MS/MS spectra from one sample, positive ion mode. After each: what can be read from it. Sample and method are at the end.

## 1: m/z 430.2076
229.123 [28] (C15H17O2+), 271.133 [30] (C17H19O3+), 275.128 [30], 289.144 [36] (C17H21O4+), 299.128 [28] (C18H19O4+), 303.159 [26] (C18H23O4+), 317.139 [42] (C18H21O5+), 331.154 [45] (C19H23O5+), 335.149 [51] (C18H23O6+), 345.134 [27] (C19H21O6+), 349.128 [29] (C18H21O7+), 349.165 [64] (C19H25O6+), 353.160 [33] (C18H25O7+), 359.149 [34] (C20H23O6+), 363.144 [42] (C19H23O7+), 367.138 [26], 367.175 [48] (C19H27O7+), 377.160 [77] (C20H25O7+), 381.157 [35], 395.131 [35], 395.171 [100] (C20H27O8+), 413.189 [35]
Annotation: Ion C20H32NO9+, likely [M+NH4]+ of C20H28O9; structure open. Retention time: 5.9 min.

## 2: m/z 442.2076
283.133 [22] (C18H19O3+), 287.128 [19], 301.144 [25] (C18H21O4+), 315.159 [22] (C19H23O4+), 319.154 [21] (C18H23O5+), 329.139 [32] (C19H21O5+), 343.154 [33] (C20H23O5+), 343.191 [19], 347.149 [36] (C19H23O6+), 361.165 [56] (C20H25O6+), 361.202 [21], 365.160 [32] (C19H25O7+), 371.149 [20] (C21H23O6+), 371.186 [19], 375.144 [31] (C20H23O7+), 379.176 [43] (C20H27O7+), 389.159 [50], 389.198 [31], 393.156 [30] (C20H25O8+), 407.170 [100] (C21H27O8+), 407.210 [20], 425.183 [46]
Annotation: Ion C21H32NO9+, likely [M+NH4]+ of C21H28O9; structure open. Retention time: 6.3 min.

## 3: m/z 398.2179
257.154 [24] (C17H21O2+), 275.127 [23], 285.149 [22] (C18H21O3+), 289.144 [24] (C17H21O4+), 299.164 [38] (C19H23O3+), 303.123 [31] (C17H19O5+), 303.159 [29] (C18H23O4+), 317.138 [45] (C18H21O5+), 317.175 [63] (C19H25O4+), 321.133 [22] (C17H21O6+), 321.170 [24] (C18H25O5+), 327.160 [26] (C20H23O4+), 335.148 [57], 335.186 [32] (C19H27O5+), 345.133 [26], 345.170 [73] (C20H25O5+), 349.128 [28], 349.165 [22] (C19H25O6+), 363.143 [86], 363.181 [100] (C20H27O6+), 381.154 [67], 381.192 [52] (C20H29O7+)
Annotation: Ion C20H32NO7+, likely [M+NH4]+ of C20H28O7; structure open. Retention time: 6.5 min.

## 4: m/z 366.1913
225.128 [8] (C16H17O+), 229.123 [8] (C15H17O2+), 239.144 [10] (C17H19O+), 243.138 [16] (C16H19O2+), 257.154 [21] (C17H21O2+), 259.170 [9] (C17H23O2+), 267.138 [12] (C18H19O2+), 271.133 [11] (C17H19O3+), 285.149 [39] (C18H21O3+), 287.164 [8] (C18H23O3+), 289.144 [13] (C17H21O4+), 303.124 [8] (C17H19O5+), 303.159 [49] (C18H23O4+), 313.144 [28] (C19H21O4+), 313.180 [10], 331.118 [9], 331.154 [83] (C19H23O5+), 331.191 [16], 349.128 [15], 349.165 [100] (C19H25O6+), 349.201 [12], 366.192 [25] (C19H28NO6+ (precursor))
Annotation: Ion C19H28NO6+, likely [M+NH4]+ of C19H24O6; structure open. Retention time: 6.5 min.

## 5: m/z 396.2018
255.138 [17] (C17H19O2+), 269.154 [20] (C18H21O2+), 271.169 [13] (C18H23O2+), 273.149 [14] (C17H21O3+), 283.133 [12] (C18H19O3+), 287.128 [12] (C17H19O4+), 287.164 [17] (C18H23O3+), 297.149 [24] (C19H21O3+), 301.144 [21] (C18H21O4+), 315.123 [14] (C18H19O5+), 315.159 [51] (C19H23O4+), 319.154 [17] (C18H23O5+), 325.143 [13] (C20H21O4+), 333.133 [20] (C18H21O6+), 333.170 [41] (C19H25O5+), 343.154 [49] (C20H23O5+), 347.150 [11] (C19H23O6+), 361.127 [31], 361.165 [100] (C20H25O6+), 379.137 [30], 379.176 [86] (C20H27O7+), 396.202 [19] (C20H30NO7+ (precursor))
Annotation: Ion C20H30NO7+, likely [M+NH4]+ of C20H26O7; structure open. Retention time: 6.2 min.

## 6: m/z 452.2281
269.154 [18] (C18H21O2+), 297.148 [20], 311.164 [23] (C20H23O3+), 325.143 [18] (C20H21O4+), 325.180 [29] (C21H25O3+), 339.160 [21] (C21H23O4+), 343.191 [21] (C21H27O4+), 353.175 [36] (C22H25O4+), 357.170 [34] (C21H25O5+), 371.148 [22], 371.186 [58] (C22H27O5+), 375.184 [20], 381.169 [24], 385.166 [18] (C22H25O6+), 389.159 [40], 389.198 [36], 399.141 [20], 399.181 [55] (C23H27O6+), 417.151 [42], 417.192 [100] (C23H29O7+), 435.160 [39], 435.211 [69]
Annotation: Ion C23H34NO8+, likely [M+NH4]+ of C23H30O8; structure open. Retention time: 6.5 min.

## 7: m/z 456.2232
283.133 [26], 297.148 [31] (C19H21O3+), 315.159 [33] (C19H23O4+), 329.138 [26] (C19H21O5+), 329.175 [27] (C20H25O4+), 343.154 [40] (C20H23O5+), 357.170 [43] (C21H25O5+), 361.127 [28], 361.165 [42] (C20H25O6+), 375.142 [33], 375.181 [54] (C21H27O6+), 379.179 [29], 385.163 [40], 389.162 [35], 393.154 [34], 393.192 [28] (C21H29O7+), 403.175 [85] (C22H27O7+), 407.179 [26], 421.145 [48], 421.186 [100] (C22H29O8+), 439.154 [25], 439.208 [39]
Annotation: Ion C22H34NO9+, likely [M+NH4]+ of C22H30O9; structure open. Retention time: 6.1 min.

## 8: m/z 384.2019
229.123 [15], 243.138 [20] (C16H19O2+), 257.154 [20] (C17H21O2+), 261.112 [14], 271.133 [16] (C17H19O3+), 275.128 [15] (C16H19O4+), 285.149 [32] (C18H21O3+), 289.107 [15] (C16H17O5+), 289.143 [21] (C17H21O4+), 303.123 [24] (C17H19O5+), 303.159 [54] (C18H23O4+), 307.154 [23] (C17H23O5+), 313.144 [17] (C19H21O4+), 321.133 [32] (C17H21O6+), 321.170 [32] (C18H25O5+), 331.117 [15], 331.154 [59] (C19H23O5+), 335.150 [14] (C18H23O6+), 349.128 [48], 349.165 [100] (C19H25O6+), 367.138 [40], 367.176 [58] (C19H27O7+)
Annotation: Ion C19H30NO7+, likely [M+NH4]+ of C19H26O7; structure open. Retention time: 5.9 min.

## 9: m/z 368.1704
171.117 [15] (C13H15+), 241.123 [16] (C16H17O2+), 243.138 [16] (C16H19O2+), 245.118 [20] (C15H17O3+), 245.154 [17] (C16H21O2+), 259.133 [19] (C16H19O3+), 259.170 [15] (C17H23O2+), 269.154 [21], 273.113 [16] (C16H17O4+), 273.149 [19] (C17H21O3+), 287.128 [39] (C17H19O4+), 287.164 [50], 291.123 [20] (C16H19O5+), 305.139 [58] (C17H21O5+), 305.175 [41], 315.123 [24] (C18H19O5+), 315.159 [49], 333.133 [91] (C18H21O6+), 333.171 [94], 351.144 [100] (C18H23O7+), 351.181 [79], 368.171 [25] (C18H26NO7+ (precursor))
Annotation: Ion C18H26NO7+, likely [M+NH4]+ of C18H22O7; structure open. Retention time: 6.0 min.

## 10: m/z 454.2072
313.144 [35] (C19H21O4+), 327.160 [32] (C20H23O4+), 331.154 [23] (C19H23O5+), 341.138 [27] (C20H21O5+), 341.175 [23] (C21H25O4+), 345.170 [23] (C20H25O5+), 355.154 [26] (C21H23O5+), 355.191 [32], 359.149 [39] (C20H23O6+), 359.187 [23], 373.164 [56] (C21H25O6+), 373.202 [43], 377.159 [28] (C20H25O7+), 383.189 [25], 387.140 [27], 391.175 [56] (C21H27O7+), 401.158 [53], 401.198 [52], 405.151 [32], 419.170 [100] (C22H27O8+), 419.210 [63], 437.177 [69]
Annotation: Ion C22H32NO9+, likely [M+NH4]+ of C22H28O9; structure open. Retention time: 6.6 min.

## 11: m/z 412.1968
243.138 [14] (C16H19O2+), 257.153 [14] (C17H21O2+), 271.133 [23] (C17H19O3+), 285.148 [21] (C18H21O3+), 289.143 [17] (C17H21O4+), 299.128 [20] (C18H19O4+), 303.159 [21] (C18H23O4+), 313.143 [31] (C19H21O4+), 317.138 [29] (C18H21O5+), 331.154 [55] (C19H23O5+), 331.191 [15], 335.149 [19] (C18H23O6+), 341.138 [15] (C20H21O5+), 345.133 [18] (C19H21O6+), 349.164 [41] (C19H25O6+), 359.148 [47], 359.187 [18], 363.144 [23] (C19H23O7+), 377.159 [100] (C20H25O7+), 377.197 [17], 395.171 [60] (C20H27O8+), 412.198 [15] (C20H30NO8+ (precursor))
Annotation: Ion C20H30NO8+, likely [M+NH4]+ of C20H26O8; structure open. Retention time: 6.1 min.

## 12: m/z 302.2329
84.045 [5] (C4H6NO+), 85.029 [2], 86.097 [1], 88.076 [3], 116.071 [21] (C5H10NO2+), 130.086 [81] (C6H12NO2+), 190.107 [5] (C8H16NO4+), 207.103 [1], 209.117 [1], 228.196 [100] (C13H26NO2+), 239.127 [1], 253.108 [1], 267.123 [2], 285.006 [2], 285.135 [1], 302.233 [88] (C16H32NO4+ (precursor))
Annotation: Ion formula C16H32NO4+; adduct and structure open. Retention time: 6.4 min.

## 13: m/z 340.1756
150.091 [10] (C9H12NO+), 171.117 [9] (C13H15+), 203.107 [9] (C13H15O2+), 215.143 [11] (C15H19O+), 217.123 [17] (C14H17O2+), 231.138 [23] (C15H19O2+), 241.123 [11] (C16H17O2+), 245.117 [12] (C15H17O3+), 259.133 [41] (C16H19O3+), 259.169 [9], 261.149 [9] (C16H21O3+), 263.128 [12] (C15H19O4+), 277.144 [48] (C16H21O4+), 287.128 [27] (C17H19O4+), 287.164 [15], 305.103 [9], 305.139 [86] (C17H21O5+), 305.175 [24], 323.113 [15], 323.149 [100] (C17H23O6+), 323.185 [16], 340.177 [23] (C17H26NO6+ (precursor))
Annotation: Ion formula C17H26NO6+; adduct and structure open. Retention time: 5.7 min.

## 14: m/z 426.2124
271.133 [16], 285.149 [24] (C18H21O3+), 299.164 [28] (C19H23O3+), 303.159 [17] (C18H23O4+), 313.144 [23] (C19H21O4+), 317.138 [15] (C18H21O5+), 317.175 [19] (C19H25O4+), 327.159 [37] (C20H23O4+), 331.154 [28] (C19H23O5+), 345.133 [18], 345.170 [54] (C20H25O5+), 349.165 [20] (C19H25O6+), 355.154 [20] (C21H23O5+), 359.149 [17] (C20H23O6+), 363.143 [27], 363.181 [34] (C20H27O6+), 373.165 [55] (C21H25O6+), 377.160 [21] (C20H25O7+), 391.137 [33], 391.175 [100] (C21H27O7+), 409.147 [25], 409.186 [56] (C21H29O8+)
Annotation: Ion C21H32NO8+, likely [M+NH4]+ of C21H28O8; structure open. Retention time: 6.2 min.

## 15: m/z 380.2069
171.117 [12] (C13H15+), 257.118 [12], 257.154 [19] (C17H21O2+), 271.133 [14] (C17H19O3+), 271.169 [19] (C18H23O2+), 273.149 [12] (C17H21O3+), 281.154 [20] (C19H21O2+), 285.149 [16] (C18H21O3+), 299.128 [24] (C18H19O4+), 299.164 [44] (C19H23O3+), 301.995 [24], 303.159 [15] (C18H23O4+), 317.138 [36] (C18H21O5+), 317.175 [41] (C19H25O4+), 327.123 [15], 327.159 [41] (C20H23O4+), 345.133 [50], 345.170 [100] (C20H25O5+), 362.016 [17], 363.143 [81], 363.181 [97] (C20H27O6+), 380.209 [25] (C20H30NO6+ (precursor))
Annotation: Ion C20H30NO6+, likely [M+NH4]+ of C20H26O6; structure open. Retention time: 6.2 min.

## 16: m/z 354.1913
171.117 [10] (C13H15+), 185.133 [9] (C14H17+), 217.123 [11] (C14H17O2+), 227.144 [11] (C16H19O+), 231.138 [18] (C15H19O2+), 245.117 [9] (C15H17O3+), 245.154 [21] (C16H21O2+), 255.138 [14] (C17H19O2+), 259.133 [15] (C16H19O3+), 273.113 [9] (C16H17O4+), 273.149 [43] (C17H21O3+), 275.164 [10] (C17H23O3+), 277.144 [13] (C16H21O4+), 291.123 [17] (C16H19O5+), 291.159 [45] (C17H23O4+), 301.144 [41] (C18H21O4+), 319.118 [21], 319.154 [100] (C18H23O5+), 319.190 [10], 337.128 [31], 337.165 [99] (C18H25O6+), 354.192 [22] (C18H28NO6+ (precursor))
Annotation: Ion C18H28NO6+, likely [M+NH4]+ of C18H24O6; structure open. Retention time: 6.0 min.

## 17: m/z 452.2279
311.128 [16], 311.164 [19] (C20H23O3+), 325.143 [20] (C20H21O4+), 325.181 [24] (C21H25O3+), 329.138 [17], 339.160 [20] (C21H23O4+), 343.155 [21] (C20H23O5+), 353.175 [33] (C22H25O4+), 357.133 [17] (C20H21O6+), 357.171 [22] (C21H25O5+), 371.148 [32], 371.186 [49] (C22H27O5+), 375.140 [16], 381.171 [18] (C23H25O5+), 389.159 [32], 389.198 [32] (C22H29O6+), 399.142 [22], 399.181 [60] (C23H27O6+), 417.151 [56], 417.192 [100] (C23H29O7+), 435.151 [45], 435.204 [51]
Annotation: Ion C23H34NO8+, likely [M+NH4]+ of C23H30O8; structure open. Retention time: 6.2 min.

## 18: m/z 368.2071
231.138 [16] (C15H19O2+), 241.123 [13] (C16H17O2+), 243.138 [15] (C16H19O2+), 245.117 [15], 245.154 [19] (C16H21O2+), 259.133 [21] (C16H19O3+), 259.169 [16] (C17H23O2+), 269.154 [20] (C18H21O2+), 273.149 [17] (C17H21O3+), 287.128 [29] (C17H19O4+), 287.164 [44] (C18H23O3+), 291.123 [15] (C16H19O5+), 291.159 [14] (C17H23O4+), 305.139 [44] (C17H21O5+), 305.175 [35] (C18H25O4+), 315.123 [25], 315.159 [48] (C19H23O4+), 333.133 [66], 333.170 [100] (C19H25O5+), 351.143 [84], 351.181 [81] (C19H27O6+), 368.209 [16] (C19H30NO6+ (precursor))
Annotation: Ion C19H30NO6+, likely [M+NH4]+ of C19H26O6; structure open. Retention time: 6.2 min.

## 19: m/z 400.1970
204.175 [55] (C14H22N+), 231.138 [18] (C15H19O2+), 245.117 [16], 259.133 [27] (C16H19O3+), 273.148 [27] (C17H21O3+), 277.143 [16] (C16H21O4+), 287.128 [26] (C17H19O4+), 291.123 [15] (C16H19O5+), 291.159 [19] (C17H23O4+), 301.143 [36] (C18H21O4+), 305.138 [34] (C17H21O5+), 319.154 [64] (C18H23O5+), 323.149 [20] (C17H23O6+), 329.138 [20] (C19H21O5+), 333.133 [21] (C18H21O6+), 337.127 [20], 337.165 [41] (C18H25O6+), 347.149 [61] (C19H23O6+), 351.144 [27] (C18H23O7+), 365.122 [20], 365.159 [100] (C19H25O7+), 383.170 [47] (C19H27O8+)
Annotation: Ion formula C19H30NO8+; adduct and structure open. Retention time: 5.9 min.

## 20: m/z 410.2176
255.138 [18], 269.154 [22] (C18H21O2+), 283.170 [21] (C19H23O2+), 287.128 [19], 301.144 [25] (C18H21O4+), 311.164 [33] (C20H23O3+), 315.123 [23] (C18H19O5+), 315.159 [28] (C19H23O4+), 329.138 [37] (C19H21O5+), 329.175 [56] (C20H25O4+), 333.133 [18] (C18H21O6+), 333.171 [21] (C19H25O5+), 347.149 [44] (C19H23O6+), 347.186 [40] (C20H27O5+), 357.133 [25], 357.170 [60] (C21H25O5+), 361.128 [21], 361.166 [22] (C20H25O6+), 375.143 [71], 375.181 [100] (C21H27O6+), 393.154 [76], 393.192 [66] (C21H29O7+)
Annotation: Ion C21H32NO7+, likely [M+NH4]+ of C21H28O7; structure open. Retention time: 6.5 min.

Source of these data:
Source given for the study: Ocean Environmental Samples
MS platform: Q Exactive
Method: Q Exactive LC-MS
Title: 220420 PlumesBlooms EnvMetabOrbi
